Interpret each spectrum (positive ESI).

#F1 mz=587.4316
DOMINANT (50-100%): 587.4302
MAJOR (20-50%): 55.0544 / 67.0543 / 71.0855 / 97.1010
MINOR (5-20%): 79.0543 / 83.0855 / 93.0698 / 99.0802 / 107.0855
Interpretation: Formula only (level 4): ion C36H59O6+; adduct uncertain. Elutes at 7.6 min.
Peaks: 587.4302: precursor | 107.0855: C8H11+ | 99.0802: C6H11O+ | 97.1010: C7H13+ | 93.0698: C7H9+ | 83.0855: C6H11+ | 79.0543: C6H7+ | 71.0855: C5H11+ | 67.0543: C5H7+ | 55.0544: C4H7+

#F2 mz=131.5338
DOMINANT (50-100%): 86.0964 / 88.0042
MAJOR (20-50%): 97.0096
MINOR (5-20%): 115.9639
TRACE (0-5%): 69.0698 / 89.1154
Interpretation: Unknown. Elutes at 7.6 min.

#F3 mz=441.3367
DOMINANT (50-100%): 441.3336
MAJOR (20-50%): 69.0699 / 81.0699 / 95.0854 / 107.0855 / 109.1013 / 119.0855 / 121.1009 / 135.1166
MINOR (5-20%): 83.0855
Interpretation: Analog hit: Oleanolic acid | CC1(C)CCC2(C(=O)O)CCC3(C)C(=CCC4C5(C)CCC(O)C(C)(C)C5CCC43C)C2C1 | [M+H]+ | delta -16.0313 | -CH4. Formula C29H44O3, [M+H]+. The formula is firmer than the structure. Elutes at 8.6 min.
Peaks: 441.3336: precursor | 135.1166: C10H15+ | 121.1009: C9H13+ | 119.0855: C9H11+ | 109.1013: C8H13+ | 107.0855: C8H11+ | 95.0854: C7H11+ | 83.0855: C6H11+ | 81.0699: C6H9+ | 69.0699: C5H9+

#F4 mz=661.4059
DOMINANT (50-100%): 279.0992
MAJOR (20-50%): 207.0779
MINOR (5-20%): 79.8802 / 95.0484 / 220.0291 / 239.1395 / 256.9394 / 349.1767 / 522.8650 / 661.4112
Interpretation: No confident match or formula. Elutes at 8.8 min.

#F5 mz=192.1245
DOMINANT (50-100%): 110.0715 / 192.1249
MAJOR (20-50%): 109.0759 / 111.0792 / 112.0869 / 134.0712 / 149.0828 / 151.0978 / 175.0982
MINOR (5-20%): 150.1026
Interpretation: Ion formula C9H14N5+; adduct and structure open. Elutes at 9.3 min.
Peaks: 192.1249: precursor | 175.0982: C9H11N4+ (loss of NH3) | 151.0978: C7H11N4+ (loss of C2H3N) | 150.1026: C8H12N3+ (loss of CH2N2) | 149.0828: C7H9N4+ (loss of C2H5N) | 134.0712: C7H8N3+ (loss of C2H6N2) | 112.0869: C5H10N3+ (loss of C4H4N2) | 110.0715: C5H8N3+ (loss of C4H6N2) | 109.0759: C6H9N2+ (loss of C3H5N3)

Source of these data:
Source: Mus musculus
MS platform: Q Exactive
Title: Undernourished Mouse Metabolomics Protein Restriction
Tags: mouse fecal metabolome, undernourished mice
MassIVE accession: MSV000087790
